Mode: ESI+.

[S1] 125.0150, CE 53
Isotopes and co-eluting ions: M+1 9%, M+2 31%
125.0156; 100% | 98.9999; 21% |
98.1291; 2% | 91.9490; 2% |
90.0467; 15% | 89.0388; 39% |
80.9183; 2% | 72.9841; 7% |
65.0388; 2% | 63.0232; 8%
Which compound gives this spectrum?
Composition C7H6Cl+; not identified further. (p = 0.99). It comes off at 4.0 min.
Annotated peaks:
- 125.0156 = C7H6Cl+ (precursor)
- 98.9999 = C5H4Cl+
- 90.0467 = C7H6+•
- 89.0388 = C7H5+
- 72.9841 = C3H2Cl+
- 65.0388 = C5H5+
- 63.0232 = C5H3+

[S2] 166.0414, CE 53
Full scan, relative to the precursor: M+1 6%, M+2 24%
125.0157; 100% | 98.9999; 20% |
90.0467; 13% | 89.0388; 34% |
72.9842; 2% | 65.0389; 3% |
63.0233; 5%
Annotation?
Composition C9H9ClN+; not identified further. Likely class: Benzene and substituted derivatives. (p = 0.99). It comes off at 4.0 min.
Annotated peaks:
- 125.0157 = C7H6Cl+
- 98.9999 = C5H4Cl+
- 90.0467 = C7H6+•
- 89.0388 = C7H5+
- 63.0233 = C5H3+

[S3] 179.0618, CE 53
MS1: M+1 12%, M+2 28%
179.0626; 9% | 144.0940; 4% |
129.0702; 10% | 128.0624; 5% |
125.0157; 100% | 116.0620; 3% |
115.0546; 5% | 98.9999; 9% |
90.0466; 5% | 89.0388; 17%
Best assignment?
Composition C11H12Cl+; not identified further. (p = 0.99). It comes off at 4.0 min.
Annotated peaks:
- 179.0626 = C11H12Cl+ (precursor)
- 129.0702 = C10H9+
- 125.0157 = C7H6Cl+
- 115.0546 = C9H7+
- 98.9999 = C5H4Cl+
- 89.0388 = C7H5+

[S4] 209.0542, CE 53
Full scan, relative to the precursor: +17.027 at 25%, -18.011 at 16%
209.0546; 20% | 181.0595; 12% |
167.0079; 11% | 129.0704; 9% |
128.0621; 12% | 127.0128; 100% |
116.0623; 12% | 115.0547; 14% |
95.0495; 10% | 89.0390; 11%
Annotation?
Precursor ion composition C9H12ClF2O+; no structure assigned. It comes off at 4.0 min.
Annotated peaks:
- 209.0546 = C9H12ClF2O+ (precursor)
- 181.0595 = C8H12ClF2+
- 167.0079 = C6H6ClF2O+
- 127.0128 = C4H6ClF2+
- 95.0495 = C6H7O+

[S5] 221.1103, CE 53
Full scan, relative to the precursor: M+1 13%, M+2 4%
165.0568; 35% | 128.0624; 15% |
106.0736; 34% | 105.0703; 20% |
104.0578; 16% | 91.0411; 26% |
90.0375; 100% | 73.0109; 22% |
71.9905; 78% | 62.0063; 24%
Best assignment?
[M+H]+ of C12H16N2S: Xylazine, Cc1cccc(C)c1NC1=NCCCS1. Likely class: Benzene and substituted derivatives. (p = 0.93). It comes off at 4.0 min.
Annotated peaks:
- 128.0624 = C10H8+•
- 105.0703 = C8H9+ (*c1c(C)cccc1C)
- 90.0375 = C3H8NS+
- 73.0109 = C3H5S+
- 71.9905 = C2H2NS+
- 62.0063 = CH4NS+
Structure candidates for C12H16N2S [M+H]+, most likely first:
- 0.93 Xylazine, Cc1cccc(C)c1NC1=NCCCS1
- 0.07 something else

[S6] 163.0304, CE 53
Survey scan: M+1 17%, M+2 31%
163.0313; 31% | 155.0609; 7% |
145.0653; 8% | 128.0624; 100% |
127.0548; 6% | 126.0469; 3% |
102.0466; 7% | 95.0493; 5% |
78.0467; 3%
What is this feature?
Likely formula C10H7Cl ([M+H]+, ion C10H8Cl+). (p = 0.98). It comes off at 4.1 min.
Annotated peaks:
- 163.0313 = C10H8Cl+ (precursor)
- 128.0624 = C10H8+•
- 127.0548 = C10H7+
Structure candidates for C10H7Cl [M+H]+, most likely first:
- 0.30 1-Chloronaphthalene, Clc1cccc2ccccc12
- 0.10 2-Chloronaphthalene, Clc1ccc2ccccc2c1
- 0.60 something else

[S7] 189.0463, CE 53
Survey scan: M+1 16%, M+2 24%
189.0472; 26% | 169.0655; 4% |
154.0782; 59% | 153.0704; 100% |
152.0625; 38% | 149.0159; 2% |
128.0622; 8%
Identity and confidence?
Composition C12H10Cl+; not identified further. (p = 0.99). It comes off at 4.1 min.
Annotated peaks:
- 189.0472 = C12H10Cl+ (precursor)
- 154.0782 = C12H10+•
- 153.0704 = C12H9+

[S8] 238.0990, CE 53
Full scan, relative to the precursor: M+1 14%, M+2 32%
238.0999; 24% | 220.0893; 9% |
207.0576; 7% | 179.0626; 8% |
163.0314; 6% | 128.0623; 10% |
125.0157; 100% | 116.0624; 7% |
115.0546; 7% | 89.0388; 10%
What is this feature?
Neutral formula C13H16ClNO ([M+H]+); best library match Ketamine, SMILES CNC1(c2ccccc2Cl)CCCCC1=O. It comes off at 4.2 min.
Annotated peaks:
- 238.0999 = C13H17ClNO+ (precursor)
- 163.0314 = C10H8Cl+
- 128.0623 = C10H8+•
- 125.0157 = C7H6Cl+ chlorobenzyl
- 115.0546 = C9H7+
- 89.0388 = C7H5+

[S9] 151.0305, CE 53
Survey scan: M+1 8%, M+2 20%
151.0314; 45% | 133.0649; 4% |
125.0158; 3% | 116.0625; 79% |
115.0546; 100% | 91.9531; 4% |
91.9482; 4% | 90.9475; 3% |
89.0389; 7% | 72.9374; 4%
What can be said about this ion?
Composition C9H8Cl+; not identified further. (p = 0.99). It comes off at 4.2 min.
Annotated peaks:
- 151.0314 = C9H8Cl+ (precursor)
- 116.0625 = C9H8+•
- 115.0546 = C9H7+
- 89.0389 = C7H5+

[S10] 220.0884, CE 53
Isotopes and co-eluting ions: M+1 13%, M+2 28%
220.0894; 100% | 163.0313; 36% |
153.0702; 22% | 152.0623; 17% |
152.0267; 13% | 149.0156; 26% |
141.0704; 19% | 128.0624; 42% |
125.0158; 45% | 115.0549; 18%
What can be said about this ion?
Composition C13H15ClN+; not identified further. Likely class: Benzene and substituted derivatives. (p = 0.98). It comes off at 4.3 min.
Annotated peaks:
- 220.0894 = C13H15ClN+ (precursor)
- 163.0313 = C10H8Cl+
- 152.0267 = C8H7ClN+
- 149.0156 = C9H6Cl+
- 141.0704 = C11H9+
- 128.0624 = C10H8+•
- 125.0158 = C7H6Cl+
- 115.0549 = C9H7+

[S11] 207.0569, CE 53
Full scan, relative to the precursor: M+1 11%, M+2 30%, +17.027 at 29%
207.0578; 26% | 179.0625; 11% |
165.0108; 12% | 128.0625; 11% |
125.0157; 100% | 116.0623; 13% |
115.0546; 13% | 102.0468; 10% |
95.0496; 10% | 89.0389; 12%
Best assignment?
Composition C12H12ClO+; not identified further. (p = 0.99). It comes off at 4.3 min.
Annotated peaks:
- 207.0578 = C12H12ClO+ (precursor)
- 179.0625 = C11H12Cl+
- 165.0108 = C9H6ClO+
- 128.0625 = C10H8+•
- 125.0157 = C7H6Cl+
- 116.0623 = C9H8+•
- 115.0546 = C9H7+
- 102.0468 = C8H6+•
- 95.0496 = C6H7O+
- 89.0389 = C7H5+

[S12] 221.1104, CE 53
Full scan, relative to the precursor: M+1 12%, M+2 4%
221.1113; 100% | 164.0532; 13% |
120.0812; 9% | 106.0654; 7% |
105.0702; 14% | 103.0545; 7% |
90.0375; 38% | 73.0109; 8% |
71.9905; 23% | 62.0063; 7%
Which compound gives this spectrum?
[M+H]+ of Xylazine (C12H16N2S); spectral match. Cc1cccc(C)c1NC1=NCCCS1. It comes off at 4.4 min.
Annotated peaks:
- 221.1113 = C12H17N2S+ (precursor)
- 164.0532 = C9H10NS+
- 120.0812 = C8H10N+ (*Nc1c(C)cccc1C)
- 106.0654 = C7H8N+
- 105.0702 = C8H9+ (*c1c(C)cccc1C)
- 103.0545 = C8H7+
- 90.0375 = C3H8NS+
- 73.0109 = C3H5S+
- 71.9905 = C2H2NS+
- 62.0063 = CH4NS+

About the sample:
Source: Rattus norvegicus
Mass spectrometer: Thermo Q Exactive Orbitrap
Preparation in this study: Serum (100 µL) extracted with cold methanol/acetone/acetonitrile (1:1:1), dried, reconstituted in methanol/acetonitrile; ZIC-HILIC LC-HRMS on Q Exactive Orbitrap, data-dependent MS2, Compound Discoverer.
Dose: 15 mg/kg/day
Treatment: fluoxetine
Material: serum
Health: control (group housed)
Time: 3 weeks treatment
Dataset: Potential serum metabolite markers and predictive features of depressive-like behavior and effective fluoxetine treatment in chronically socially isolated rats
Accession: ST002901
